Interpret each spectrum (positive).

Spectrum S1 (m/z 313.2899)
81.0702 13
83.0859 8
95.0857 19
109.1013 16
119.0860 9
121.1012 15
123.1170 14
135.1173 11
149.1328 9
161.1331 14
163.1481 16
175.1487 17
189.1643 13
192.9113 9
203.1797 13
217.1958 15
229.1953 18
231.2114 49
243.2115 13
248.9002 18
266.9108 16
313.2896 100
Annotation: Main product ions: 231.2114 C17H27+, 229.1953 C17H25+, 175.1487 C13H19+, 163.1481 C12H19+, 109.1013 C8H13+, 95.0857 C7H11+. Composition C23H37+; not identified further. Elutes at 6.4 min.

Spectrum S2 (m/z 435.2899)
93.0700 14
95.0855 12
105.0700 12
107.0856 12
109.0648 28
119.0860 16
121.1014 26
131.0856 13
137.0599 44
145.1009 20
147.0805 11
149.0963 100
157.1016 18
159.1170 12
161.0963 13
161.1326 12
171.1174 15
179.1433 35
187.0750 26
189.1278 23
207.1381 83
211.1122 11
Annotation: The ion is best explained as C29H39O3+. Elutes at 6.5 min.

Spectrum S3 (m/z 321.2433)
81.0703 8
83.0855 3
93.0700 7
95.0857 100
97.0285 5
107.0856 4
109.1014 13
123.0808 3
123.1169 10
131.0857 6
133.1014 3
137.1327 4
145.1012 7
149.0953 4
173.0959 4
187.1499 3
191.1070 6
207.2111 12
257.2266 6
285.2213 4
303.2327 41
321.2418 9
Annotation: Fragments: 303.2327 C20H31O2+, 95.0857 C7H11+. Composition C20H33O3+; not identified further. Elutes at 6.2 min.

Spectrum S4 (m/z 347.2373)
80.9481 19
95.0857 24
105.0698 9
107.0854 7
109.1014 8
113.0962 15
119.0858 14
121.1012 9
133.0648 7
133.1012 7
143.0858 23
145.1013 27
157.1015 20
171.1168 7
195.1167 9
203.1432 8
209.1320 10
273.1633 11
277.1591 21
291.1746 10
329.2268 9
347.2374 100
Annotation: Tentative composition C25H31O+. Another ion of the same compound would help confirm this. Elutes at 6.5 min.

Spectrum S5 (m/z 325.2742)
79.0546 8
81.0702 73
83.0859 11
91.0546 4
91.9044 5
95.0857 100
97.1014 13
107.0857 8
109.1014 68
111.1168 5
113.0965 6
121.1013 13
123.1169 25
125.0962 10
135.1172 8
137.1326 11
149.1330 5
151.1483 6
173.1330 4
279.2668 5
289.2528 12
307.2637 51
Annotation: Fragment formulas: 109.1014 C8H13+, 95.0857 C7H11+, 81.0702 C6H9+. Level 3: related to FA 20:2, with +O (+15.9949 Da). Ion C20H37O3+, neutral C20H36O3. Probably an extra oxygen (hydroxylated or oxidized form); the site is not known. Treat the relationship as a lead only. Elutes at 6.3 min.

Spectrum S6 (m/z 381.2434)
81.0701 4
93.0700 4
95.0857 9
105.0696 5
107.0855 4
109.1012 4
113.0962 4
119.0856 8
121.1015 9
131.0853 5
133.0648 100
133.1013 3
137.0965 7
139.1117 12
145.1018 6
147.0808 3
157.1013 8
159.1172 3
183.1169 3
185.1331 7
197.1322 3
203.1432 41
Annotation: Fragment formulas: 203.1432 C14H19O+, 139.1117 C9H15O+, 133.0648 C9H9O+, 121.1015 C9H13+, 119.0856 C9H11+, 95.0857 C7H11+. Tentative composition C25H33O3+. Class: Prenol lipids. Elutes at 6.5 min.

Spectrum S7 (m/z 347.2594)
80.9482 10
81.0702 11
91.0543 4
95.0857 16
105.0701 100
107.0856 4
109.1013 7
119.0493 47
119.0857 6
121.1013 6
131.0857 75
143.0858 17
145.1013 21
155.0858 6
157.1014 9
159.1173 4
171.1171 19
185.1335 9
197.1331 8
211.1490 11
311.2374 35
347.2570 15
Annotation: Main product ions: 311.2374 C22H31O+, 131.0857 C10H11+, 119.0493 C8H7O+, 105.0701 C8H9+. Tentative composition C22H35O3+. Elutes at 6.4 min.

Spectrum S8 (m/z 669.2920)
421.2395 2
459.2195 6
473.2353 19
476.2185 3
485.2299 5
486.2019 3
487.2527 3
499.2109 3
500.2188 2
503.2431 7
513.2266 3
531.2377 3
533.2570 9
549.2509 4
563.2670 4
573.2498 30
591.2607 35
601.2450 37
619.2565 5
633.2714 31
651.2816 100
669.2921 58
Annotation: Main product ions: 651.2816 C37H39N4O7+, 633.2714 C37H37N4O6+, 601.2450 C36H33N4O5+, 591.2607 C35H35N4O5+. Ion C37H41N4O8+, likely [M+H]+ of C37H40N4O8; structure open. Class: Tetrapyrroles and derivatives. Elutes at 6.5 min.
Chance of each structure for C37H40N4O8 [M+H]+: 35% C=Cc1c(C)c2cc3nc(c4c5nc(cc6[nH]c(cc1[nH]2)c(C)c6CC)C(C)=C5C(=O)OC4(O)C(=O)OC)C(CCC(=O)OCCO)C3C; 65% other

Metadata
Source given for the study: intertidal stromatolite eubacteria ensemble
MS platform: Q Exactive
Study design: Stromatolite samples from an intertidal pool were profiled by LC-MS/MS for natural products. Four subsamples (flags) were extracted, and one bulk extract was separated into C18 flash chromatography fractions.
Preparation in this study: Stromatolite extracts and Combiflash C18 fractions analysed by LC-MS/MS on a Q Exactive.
This injection: setting: intertidal pool
Dataset: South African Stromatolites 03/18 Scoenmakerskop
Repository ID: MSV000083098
